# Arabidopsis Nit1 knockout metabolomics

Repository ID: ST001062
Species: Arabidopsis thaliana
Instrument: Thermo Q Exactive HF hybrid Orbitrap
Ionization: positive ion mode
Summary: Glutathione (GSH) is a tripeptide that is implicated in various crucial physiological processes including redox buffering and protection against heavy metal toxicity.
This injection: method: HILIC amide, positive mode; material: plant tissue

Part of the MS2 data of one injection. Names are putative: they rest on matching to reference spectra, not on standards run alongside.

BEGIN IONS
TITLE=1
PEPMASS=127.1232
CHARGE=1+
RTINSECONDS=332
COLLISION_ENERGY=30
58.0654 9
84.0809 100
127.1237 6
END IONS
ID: The ion is C7H15N2+. Estimated probability 1.00.
Annotated peaks: 58.0654 C3H8N+ (C4H7N lost) | 84.0809 C5H10N+ (C2H5N lost) | 127.1237 precursor

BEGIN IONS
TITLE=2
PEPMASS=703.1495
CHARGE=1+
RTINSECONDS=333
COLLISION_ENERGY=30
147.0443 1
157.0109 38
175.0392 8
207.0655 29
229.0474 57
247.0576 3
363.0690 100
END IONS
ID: The ion is C30H32NaO18+. Class: Cinnamic acids and derivatives. Estimated probability 1.00.
Annotated peaks: 157.0109 C4H6NaO5+ | 175.0392 C10H7O3+ | 207.0655 C11H11O4+ | 229.0474 C11H10NaO4+ | 363.0690 C15H16NaO9+

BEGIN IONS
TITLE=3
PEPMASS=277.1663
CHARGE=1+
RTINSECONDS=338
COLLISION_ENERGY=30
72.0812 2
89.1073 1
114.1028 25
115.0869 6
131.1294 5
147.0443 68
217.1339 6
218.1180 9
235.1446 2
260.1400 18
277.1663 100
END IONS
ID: Level 3: C14H20N4O2 | [M+H]+ | Coumaroyl agmatine or isomer | c1cc(C=CC(=O)NCCCCN=C(N)N)ccc1O. Belongs to Cinnamic acids and derivatives.
Annotated peaks: 72.0812 C4H10N+ | 114.1028 C5H12N3+ (C9H9NO2 lost) | 115.0869 C5H11N2O+ (C9H10N2O lost) | 131.1294 C5H15N4+ (C9H6O2 lost) | 147.0443 C9H7O2+ (C5H14N4 lost) | 217.1339 C13H17N2O+ (CH4N2O lost) | 218.1180 C13H16NO2+ (CH5N3 lost) | 235.1446 C13H19N2O2+ (CH2N2 lost) | 260.1400 C14H18N3O2+ (NH3 lost) | 277.1663 precursor

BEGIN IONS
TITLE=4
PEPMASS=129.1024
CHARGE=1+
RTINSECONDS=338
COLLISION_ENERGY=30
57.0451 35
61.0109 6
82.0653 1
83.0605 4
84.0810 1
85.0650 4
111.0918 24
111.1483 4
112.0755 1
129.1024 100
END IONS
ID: The ion is C6H13N2O+. Estimated probability 0.99.
Annotated peaks: 57.0451 C2H5N2+ (C4H8O lost) | 83.0605 C4H7N2+ (C2H6O lost) | 85.0650 C5H9O+ (CH4N2 lost) | 111.0918 C6H11N2+ (H2O lost) | 129.1024 precursor

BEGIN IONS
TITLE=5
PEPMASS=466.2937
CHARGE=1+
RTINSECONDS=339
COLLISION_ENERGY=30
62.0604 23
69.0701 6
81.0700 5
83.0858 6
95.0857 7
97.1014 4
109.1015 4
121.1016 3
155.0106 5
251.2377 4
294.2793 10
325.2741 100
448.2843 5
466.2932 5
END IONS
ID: Lipid: LPE 17:1 (C22H44NO7P, [M+H]+). The chain is known only by its carbons and double bonds.
Annotated peaks: 62.0604 C2H8NO+ | 69.0701 C5H9+ | 81.0700 C6H9+ | 83.0858 C6H11+ | 95.0857 C7H11+ | 155.0106 C3H8O5P+ | 294.2793 C19H36NO+ (C3H9O6P lost) | 325.2741 C20H37O3+ (C2H8NO4P lost) | 466.2932 precursor

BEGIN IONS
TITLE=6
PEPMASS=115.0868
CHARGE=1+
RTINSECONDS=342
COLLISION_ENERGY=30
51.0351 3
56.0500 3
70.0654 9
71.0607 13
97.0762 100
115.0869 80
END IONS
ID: Ion C5H11N2O+, likely [M+H]+ of C5H10N2O; structure open. Estimated probability 0.88.
Annotated peaks: 70.0654 C4H8N+ (CH3NO lost) | 71.0607 C3H7N2+ (C2H4O lost) | 97.0762 C5H9N2+ (H2O lost) | 115.0869 precursor
Possible structures (probability): 0.14 (5-methyl-4,5-dihydro-1H-imidazol-4-yl)methanol, CC1NC=NC1CO as [M+H]+ | 0.05 Ornithine, NCCCC(N)C(=O)O as [M+H-H2O]+ | 0.81 not listed

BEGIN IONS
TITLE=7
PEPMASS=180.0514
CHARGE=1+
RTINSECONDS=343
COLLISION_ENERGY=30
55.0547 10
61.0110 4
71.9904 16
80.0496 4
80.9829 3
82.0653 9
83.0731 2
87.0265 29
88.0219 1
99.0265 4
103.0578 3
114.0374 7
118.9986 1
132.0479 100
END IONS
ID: The ion is C6H14NOS2+. Estimated probability 1.00.
Annotated peaks: 55.0547 C4H7+ (C2H7NOS2 lost) | 71.9904 C2H2NS+ (C4H12OS lost) | 80.0496 C5H6N+ (CH8OS2 lost) | 82.0653 C5H8N+ (CH6OS2 lost) | 87.0265 C4H7S+ (C2H7NOS lost) | 114.0374 C5H8NS+ (CH6OS lost) | 132.0479 C5H10NOS+ (CH4S lost)

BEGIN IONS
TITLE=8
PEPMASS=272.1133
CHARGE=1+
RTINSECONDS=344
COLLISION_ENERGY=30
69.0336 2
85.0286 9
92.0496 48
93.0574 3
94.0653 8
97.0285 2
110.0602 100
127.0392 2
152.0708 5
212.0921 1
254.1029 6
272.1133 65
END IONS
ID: Ion C12H18NO6+, likely [M+H]+ of C12H17NO6; structure open. Estimated probability 0.98.
Annotated peaks: 85.0286 C4H5O2+ (C8H13NO4 lost) | 92.0496 C6H6N+ (C6H12O6 lost) | 94.0653 C6H8N+ (C6H10O6 lost) | 110.0602 C6H8NO+ (C6H10O5 lost) | 152.0708 C8H10NO2+ (C4H8O4 lost) | 254.1029 C12H16NO5+ (H2O lost) | 272.1133 precursor

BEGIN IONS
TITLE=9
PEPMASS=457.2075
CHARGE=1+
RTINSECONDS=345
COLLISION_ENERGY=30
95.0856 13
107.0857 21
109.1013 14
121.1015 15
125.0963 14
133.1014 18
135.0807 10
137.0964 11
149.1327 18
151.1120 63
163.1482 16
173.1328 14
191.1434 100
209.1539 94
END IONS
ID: Ion C22H33O10+, likely [M+H]+ of C22H32O10; structure open. Estimated probability 0.91.
Annotated peaks: 95.0856 C7H11+ | 107.0857 C8H11+ | 109.1013 C8H13+ | 121.1015 C9H13+ | 125.0963 C8H13O+ | 133.1014 C10H13+ | 135.0807 C9H11O+ | 137.0964 C9H13O+ | 149.1327 C11H17+ | 151.1120 C10H15O+ | 163.1482 C12H19+ | 173.1328 C13H17+ | 191.1434 C13H19O+ | 209.1539 C13H21O2+
Possible structures for C22H32O10 [M+H]+ (probability): 0.14 CC1=CC(=O)CC(C)(C)C1C=CC(C)OC1OC(COC(=O)CC(=O)O)C(O)C(O)C1O (in silico) | 0.86 not listed

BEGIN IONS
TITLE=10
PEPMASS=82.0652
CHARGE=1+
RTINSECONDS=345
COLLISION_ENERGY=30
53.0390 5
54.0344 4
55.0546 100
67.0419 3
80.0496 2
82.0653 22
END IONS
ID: The ion is C5H8N+. Class: Organonitrogen compounds. Estimated probability 1.00.
Annotated peaks: 53.0390 C4H5+ (CH3N lost) | 54.0344 C3H4N+ (C2H4 lost) | 55.0546 C4H7+ (HCN lost) | 82.0653 precursor

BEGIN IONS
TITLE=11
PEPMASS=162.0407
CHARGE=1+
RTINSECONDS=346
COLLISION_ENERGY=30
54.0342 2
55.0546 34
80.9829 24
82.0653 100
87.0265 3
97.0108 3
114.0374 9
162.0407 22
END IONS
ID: The ion is C6H12NS2+. Estimated probability 0.99.
Annotated peaks: 55.0546 C4H7+ (C2H5NS2 lost) | 80.9829 CH5S2+ (C5H7N lost) | 82.0653 C5H8N+ (CH4S2 lost) | 114.0374 C5H8NS+ (CH4S lost) | 162.0407 precursor

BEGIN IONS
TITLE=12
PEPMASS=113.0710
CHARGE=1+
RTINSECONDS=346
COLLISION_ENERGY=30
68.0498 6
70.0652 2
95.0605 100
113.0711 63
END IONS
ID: Ion C5H9N2O+, likely [M+H]+ of C5H8N2O; structure open. Class: Azoles. Estimated probability 0.97.
Annotated peaks: 68.0498 C4H6N+ (CH3NO lost) | 95.0605 C5H7N2+ (H2O lost) | 113.0711 precursor
Possible structures for C5H8N2O [M+H]+ (probability): 0.25 OCCc1c[nH]cn1 | 0.75 not listed

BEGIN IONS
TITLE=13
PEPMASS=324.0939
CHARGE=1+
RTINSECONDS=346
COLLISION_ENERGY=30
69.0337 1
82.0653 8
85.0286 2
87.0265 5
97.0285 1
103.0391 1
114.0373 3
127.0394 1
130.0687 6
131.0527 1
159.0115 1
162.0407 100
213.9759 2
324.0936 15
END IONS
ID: Ion formula probably C12H22NO5S2+. Estimated probability 0.84.
Annotated peaks: 82.0653 C5H8N+ | 87.0265 C4H7S+ | 130.0687 C6H12NS+ (C6H10O5S lost) | 162.0407 C6H12NS2+ (C6H10O5 lost) | 324.0936 precursor

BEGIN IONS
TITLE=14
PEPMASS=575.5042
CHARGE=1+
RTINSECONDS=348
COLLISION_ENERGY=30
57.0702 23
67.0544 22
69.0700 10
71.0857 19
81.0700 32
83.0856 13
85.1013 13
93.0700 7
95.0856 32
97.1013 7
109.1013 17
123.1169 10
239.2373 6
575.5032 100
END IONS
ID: Ion C37H67O4+, likely [M+H-H2O]+ of C37H68O5; structure open. Class: Glycerolipids. Estimated probability 0.95.
Annotated peaks: 57.0702 C4H9+ | 67.0544 C5H7+ | 69.0700 C5H9+ | 71.0857 C5H11+ | 81.0700 C6H9+ | 83.0856 C6H11+ | 85.1013 C6H13+ | 93.0700 C7H9+ | 95.0856 C7H11+ | 97.1013 C7H13+ | 109.1013 C8H13+ | 123.1169 C9H15+ | 239.2373 C16H31O+ | 575.5032 precursor

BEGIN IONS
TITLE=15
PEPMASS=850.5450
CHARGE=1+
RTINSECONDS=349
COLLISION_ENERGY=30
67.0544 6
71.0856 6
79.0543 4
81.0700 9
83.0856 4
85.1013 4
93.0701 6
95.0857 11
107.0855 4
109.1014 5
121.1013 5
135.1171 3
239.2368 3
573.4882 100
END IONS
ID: PI 34:3, C43H77O13P, [M+NH4]+; phosphatidylinositol by its class-specific fragments.
Annotated peaks: 67.0544 C5H7+ | 71.0856 C5H11+ | 81.0700 C6H9+ | 83.0856 C6H11+ | 85.1013 C6H13+ | 93.0701 C7H9+ | 95.0857 C7H11+ | 109.1014 C8H13+ | 121.1013 C9H13+ | 573.4882 C37H65O4+

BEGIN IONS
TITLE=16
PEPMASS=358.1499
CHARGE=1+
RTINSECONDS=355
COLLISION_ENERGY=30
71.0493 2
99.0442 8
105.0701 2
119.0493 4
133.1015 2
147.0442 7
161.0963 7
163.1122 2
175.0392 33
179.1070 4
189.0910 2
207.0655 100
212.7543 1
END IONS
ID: Ion C16H24NO8+, likely [M+NH4]+ of C16H20O8; structure open. Class: Cinnamic acids and derivatives. Estimated probability 0.98.
Annotated peaks: 99.0442 C5H7O2+ | 119.0493 C8H7O+ | 147.0442 C9H7O2+ | 161.0963 C11H13O+ (C5H11NO7 lost) | 175.0392 C10H7O3+ (C6H17NO5 lost) | 207.0655 C11H11O4+ (C5H13NO4 lost)

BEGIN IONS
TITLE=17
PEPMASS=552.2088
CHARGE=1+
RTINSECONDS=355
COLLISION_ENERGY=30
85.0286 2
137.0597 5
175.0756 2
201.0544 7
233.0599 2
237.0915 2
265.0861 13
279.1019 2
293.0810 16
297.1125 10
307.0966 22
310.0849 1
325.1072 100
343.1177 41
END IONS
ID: Ion C26H34NO12+, likely [M+NH4]+ of C26H30O12; structure open. Estimated probability 0.99.
Annotated peaks: 137.0597 C8H9O2+ | 201.0544 C12H9O3+ | 265.0861 C17H13O3+ | 293.0810 C18H13O4+ | 297.1125 C18H17O4+ | 325.1072 C19H17O5+ | 343.1177 C19H19O6+
Possible structures for C26H30O12 [M+NH4]+ (probability): 0.06 COc1cc(C2Oc3c(OC)cc(C=CC(=O)OC4OC(CO)C(O)C(O)C4O)cc3C2CO)ccc1O (in silico) | 0.04 Aegineoside, COc1cc(C2Oc3c(OC)cc(C=CC(=O)O)cc3C2CO)ccc1OC1OC(CO)C(O)C(O)C1O | 0.90 not listed

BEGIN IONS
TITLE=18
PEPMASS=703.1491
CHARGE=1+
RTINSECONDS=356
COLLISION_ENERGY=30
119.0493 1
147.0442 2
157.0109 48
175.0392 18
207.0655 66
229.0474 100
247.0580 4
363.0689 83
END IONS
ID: The ion is C30H32NaO18+. Class: Cinnamic acids and derivatives. Estimated probability 1.00.
Annotated peaks: 157.0109 C4H6NaO5+ | 175.0392 C10H7O3+ | 207.0655 C11H11O4+ | 229.0474 C11H10NaO4+ | 247.0580 C11H12NaO5+ | 363.0689 C15H16NaO9+

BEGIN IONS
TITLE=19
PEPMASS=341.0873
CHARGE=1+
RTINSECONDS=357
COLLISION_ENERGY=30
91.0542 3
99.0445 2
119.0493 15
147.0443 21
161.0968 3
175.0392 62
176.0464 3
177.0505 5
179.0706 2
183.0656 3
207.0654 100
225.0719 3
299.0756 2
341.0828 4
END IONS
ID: [M+H]+ of C15H16O9. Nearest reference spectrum Sinapoyl malate, COc1cc(C=CC(=O)OC(CC(=O)O)C(=O)O)cc(OC)c1O; the fit is partial, so an isomer is as likely. Class: Phenylpropanoids and polyketides > Cinnamic acids and derivatives.
Annotated peaks: 91.0542 C7H7+ | 119.0493 C8H7O+ | 147.0443 C9H7O2+ (C6H10O7 lost) | 175.0392 C10H7O3+ (C5H10O6 lost) | 179.0706 C10H11O3+ (C5H6O6 lost) | 207.0654 C11H11O4+ (C4H6O5 lost)

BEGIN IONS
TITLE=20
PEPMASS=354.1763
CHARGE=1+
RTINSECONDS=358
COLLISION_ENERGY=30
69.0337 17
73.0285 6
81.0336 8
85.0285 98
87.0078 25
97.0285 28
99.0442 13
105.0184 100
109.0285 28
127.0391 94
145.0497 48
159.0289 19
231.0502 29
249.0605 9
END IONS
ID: Ion C14H28NO9+, likely [M+NH4]+ of C14H24O9; structure open. Class: Fatty Acyls. Estimated probability 1.00.
Annotated peaks: 69.0337 C4H5O+ | 73.0285 C3H5O2+ | 81.0336 C5H5O+ | 85.0285 C4H5O2+ | 87.0078 C3H3O3+ | 97.0285 C5H5O2+ | 99.0442 C5H7O2+ | 105.0184 C3H5O4+ | 109.0285 C6H5O2+ | 127.0391 C6H7O3+ | 145.0497 C6H9O4+ | 159.0289 C6H7O5+ (C8H21NO4 lost)
Possible structures for C14H24O9 [M+NH4]+ (probability): 0.07 CC(C)CCOC1OC(COC(=O)CC(=O)O)C(O)C(O)C1O (in silico) | 0.05 CCCCCOC1OC(COC(=O)CC(=O)O)C(O)C(O)C1O (in silico) | 0.88 not listed

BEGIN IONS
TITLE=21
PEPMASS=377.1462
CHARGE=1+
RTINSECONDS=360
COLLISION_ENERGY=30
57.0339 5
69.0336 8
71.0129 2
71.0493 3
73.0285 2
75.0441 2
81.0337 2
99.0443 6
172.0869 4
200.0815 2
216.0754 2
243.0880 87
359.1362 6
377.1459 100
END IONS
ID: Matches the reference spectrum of Riboflavin. Formula C17H20N4O6, ion [M+H]+, structure Cc1cc2nc3c(=O)[nH]c(=O)nc-3n(CC(O)C(O)C(O)CO)c2cc1C. Class: Pteridines and derivatives.
Annotated peaks: 57.0339 C3H5O+ | 69.0336 C4H5O+ | 71.0129 C3H3O2+ | 71.0493 C4H7O+ | 73.0285 C3H5O2+ | 75.0441 C3H7O2+ | 81.0337 C5H5O+ | 99.0443 C5H7O2+ | 172.0869 C10H10N3+ | 200.0815 C11H10N3O+ (C6H11NO5 lost) | 243.0880 C12H11N4O2+ from *n1c2nc(=O)[nH]c(=O)c-2nc2cc(C)c(C)cc21 | 359.1362 C17H19N4O5+ (H2O lost) | 377.1459 precursor

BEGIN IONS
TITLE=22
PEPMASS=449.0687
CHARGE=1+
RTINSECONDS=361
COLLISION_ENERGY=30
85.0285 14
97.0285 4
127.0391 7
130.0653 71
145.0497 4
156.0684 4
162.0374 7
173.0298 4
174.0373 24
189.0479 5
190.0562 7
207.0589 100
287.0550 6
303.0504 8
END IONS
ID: Indolylmethyl glucosinolate, C16H20N2O9S2, [M+H]+, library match (level 2). SMILES O=S(=O)(O)ON=C(Cc1c[nH]c2ccccc12)SC1OC(CO)C(O)C(O)C1O. (Organic oxygen compounds / Organooxygen compounds).
Annotated peaks: 85.0285 C4H5O2+ | 97.0285 C5H5O2+ | 127.0391 C6H7O3+ | 130.0653 C9H8N+ indolylmethyl (quinolinium) | 145.0497 C6H9O4+ | 162.0374 C9H8NS+ | 173.0298 C3H9O8+ | 174.0373 C10H8NS+ | 189.0479 C10H9N2S+ | 207.0589 C10H11N2OS+

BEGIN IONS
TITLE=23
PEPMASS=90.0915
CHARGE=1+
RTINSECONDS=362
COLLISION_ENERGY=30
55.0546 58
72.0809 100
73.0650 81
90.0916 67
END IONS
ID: The ion is C4H12NO+. Estimated probability 1.00.
Annotated peaks: 55.0546 C4H7+ (H2O + NH3 lost) | 72.0809 C4H10N+ (H2O lost) | 73.0650 C4H9O+ (NH3 lost) | 90.0916 precursor
Possible structures for C4H11NO [M+H]+ (probability): 0.12 4-Amino-1-butanol, NCCCCO | 0.88 not listed

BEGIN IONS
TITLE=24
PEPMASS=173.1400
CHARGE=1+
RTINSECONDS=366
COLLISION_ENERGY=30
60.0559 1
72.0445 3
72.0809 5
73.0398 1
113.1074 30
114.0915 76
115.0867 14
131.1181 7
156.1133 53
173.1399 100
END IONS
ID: Level 2: Acetylagmatine | C7H16N4O | [M+H]+ | NC(N)=NCCCCNC(C)=O.
Annotated peaks: 113.1074 C6H13N2+ (CH4N2O lost) | 114.0915 C6H12NO+ from *CCCCNC(C)=O | 115.0867 C5H11N2O+ (C2H6N2 lost) | 131.1181 C6H15N2O+ (CH2N2 lost) | 156.1133 C7H14N3O+ (NH3 lost) | 173.1399 precursor

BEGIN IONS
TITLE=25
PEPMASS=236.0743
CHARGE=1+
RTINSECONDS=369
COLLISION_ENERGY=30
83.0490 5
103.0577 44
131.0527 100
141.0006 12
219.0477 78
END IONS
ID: The ion is C12H14NO2S+. Estimated probability 0.92.
Annotated peaks: 83.0490 C5H7O+ (C7H7NOS lost) | 131.0527 C6H11OS+ (C6H3NO lost) | 141.0006 C6H5O2S+ (C6H9N lost) | 219.0477 C12H11O2S+ (NH3 lost)

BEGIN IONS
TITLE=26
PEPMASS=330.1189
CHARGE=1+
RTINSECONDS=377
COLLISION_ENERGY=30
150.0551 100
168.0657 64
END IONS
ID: Ion C14H20NO8+, likely [M+H]+ of C14H19NO8; structure open. Estimated probability 0.96.
Annotated peaks: 150.0551 C8H8NO2+ (C6H12O6 lost) | 168.0657 C8H10NO3+ (C6H10O5 lost)

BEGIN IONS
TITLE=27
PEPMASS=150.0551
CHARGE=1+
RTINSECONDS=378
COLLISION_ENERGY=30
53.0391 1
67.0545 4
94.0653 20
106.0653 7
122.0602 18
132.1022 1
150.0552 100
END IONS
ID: The ion is C8H8NO2+. Class: Pyridines and derivatives. Estimated probability 1.00.
Annotated peaks: 67.0545 C5H7+ (C3HNO2 lost) | 94.0653 C6H8N+ (C2O2 lost) | 106.0653 C7H8N+ (CO2 lost) | 122.0602 C7H8NO+ (CO lost) | 150.0552 precursor

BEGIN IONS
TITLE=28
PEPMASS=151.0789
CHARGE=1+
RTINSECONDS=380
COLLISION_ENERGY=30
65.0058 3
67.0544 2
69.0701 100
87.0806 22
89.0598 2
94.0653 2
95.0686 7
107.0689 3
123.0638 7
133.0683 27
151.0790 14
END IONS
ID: The ion is C6H15O2S+. Estimated probability 1.00.
Annotated peaks: 69.0701 C5H9+ (CH6O2S lost) | 87.0806 C5H11O+ (CH4OS lost) | 133.0683 C6H13OS+ (H2O lost) | 151.0790 precursor

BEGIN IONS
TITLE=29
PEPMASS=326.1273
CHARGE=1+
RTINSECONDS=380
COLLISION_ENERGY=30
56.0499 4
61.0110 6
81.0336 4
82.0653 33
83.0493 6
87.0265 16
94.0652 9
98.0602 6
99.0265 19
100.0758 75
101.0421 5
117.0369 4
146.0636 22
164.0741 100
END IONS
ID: Ion C12H24NO7S+, likely [M+H]+ of C12H23NO7S; structure open. Estimated probability 0.98.
Annotated peaks: 56.0499 C3H6N+ | 61.0110 C2H5S+ | 81.0336 C5H5O+ | 82.0653 C5H8N+ | 83.0493 C5H7O+ | 87.0265 C4H7S+ | 94.0652 C6H8N+ | 98.0602 C5H8NO+ | 99.0265 C5H7S+ | 100.0758 C5H10NO+ | 101.0421 C5H9S+ | 117.0369 C5H9OS+ | 146.0636 C6H12NOS+ (C6H12O6 lost) | 164.0741 C6H14NO2S+ (C6H10O5 lost)

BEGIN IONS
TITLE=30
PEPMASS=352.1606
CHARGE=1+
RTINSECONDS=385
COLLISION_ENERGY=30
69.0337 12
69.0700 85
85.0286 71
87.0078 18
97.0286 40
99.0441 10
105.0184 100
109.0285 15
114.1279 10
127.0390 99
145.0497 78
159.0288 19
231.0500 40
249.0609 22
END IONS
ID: Ion C14H26NO9+, likely [M+NH4]+ of C14H22O9; structure open. Estimated probability 0.99.
Annotated peaks: 69.0337 C4H5O+ | 69.0700 C5H9+ | 85.0286 C4H5O2+ | 87.0078 C3H3O3+ | 97.0286 C5H5O2+ | 99.0441 C5H7O2+ | 105.0184 C3H5O4+ | 109.0285 C6H5O2+ | 127.0390 C6H7O3+ | 145.0497 C6H9O4+ | 159.0288 C6H7O5+ (C8H19NO4 lost) | 249.0609 C9H13O8+ (C5H13NO lost)
Possible structures for C14H22O9 [M+NH4]+ (probability): 0.10 CC(C)=CCOC1OC(COC(=O)CC(=O)O)C(O)C(O)C1O (in silico) | 0.04 C=CC(C)(C)OC1OC(COC(=O)CC(=O)O)C(O)C(O)C1O (in silico) | 0.86 not listed

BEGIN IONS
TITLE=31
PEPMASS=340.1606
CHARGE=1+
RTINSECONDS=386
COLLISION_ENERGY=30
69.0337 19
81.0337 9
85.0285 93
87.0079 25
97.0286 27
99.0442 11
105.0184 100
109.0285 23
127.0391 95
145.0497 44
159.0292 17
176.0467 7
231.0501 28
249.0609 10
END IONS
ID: Ion C13H26NO9+, likely [M+NH4]+ of C13H22O9; structure open. Estimated probability 0.99.
Annotated peaks: 69.0337 C4H5O+ | 81.0337 C5H5O+ | 85.0285 C4H5O2+ | 87.0079 C3H3O3+ | 97.0286 C5H5O2+ | 99.0442 C5H7O2+ | 105.0184 C3H5O4+ | 109.0285 C6H5O2+ | 127.0391 C6H7O3+ | 145.0497 C6H9O4+ (C7H17NO5 lost) | 159.0292 C6H7O5+ (C7H19NO4 lost)
Possible structures for C13H22O9 [M+NH4]+ (probability): 0.11 CCCCOC1OC(COC(=O)CC(=O)O)C(O)C(O)C1O (in silico) | 0.03 CC(C)COC1OC(COC(=O)CC(=O)O)C(O)C(O)C1O (in silico) | 0.86 not listed

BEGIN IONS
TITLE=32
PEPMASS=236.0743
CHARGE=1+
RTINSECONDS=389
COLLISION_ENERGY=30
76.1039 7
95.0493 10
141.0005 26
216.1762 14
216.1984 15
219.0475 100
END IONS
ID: [M+NH4]+ of C12H10O2S: Diphenylsulfone, O=S(=O)(c1ccccc1)c1ccccc1. Class: Benzene and substituted derivatives. Estimated probability 0.94.
Annotated peaks: 95.0493 C6H7O+ (C6H7NOS lost) | 141.0005 C6H5O2S+ from *S(=O)(=O)c1ccccc1 | 219.0475 C12H11O2S+ (NH3 lost)
Possible structures for C12H10O2S [M+NH4]+ (probability): 0.94 Diphenylsulfone, O=S(=O)(c1ccccc1)c1ccccc1 | 0.06 not listed

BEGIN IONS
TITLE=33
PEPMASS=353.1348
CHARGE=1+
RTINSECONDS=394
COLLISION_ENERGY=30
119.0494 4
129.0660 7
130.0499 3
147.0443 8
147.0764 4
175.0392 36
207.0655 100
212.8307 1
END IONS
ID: Ion C16H21N2O7+, likely [M+H]+ of C16H20N2O7; structure open. Estimated probability 1.00.
Annotated peaks: 119.0494 C8H7O+ | 129.0660 C5H9N2O2+ | 147.0443 C9H7O2+ | 175.0392 C10H7O3+ (C6H14N2O4 lost) | 207.0655 C11H11O4+ (C5H10N2O3 lost)
Possible structures for C16H20N2O7 [M+H]+ (probability): 0.22 COc1cc(C=CC(=O)NC(CCC(N)=O)C(=O)O)cc(OC)c1O (in silico) | 0.78 not listed
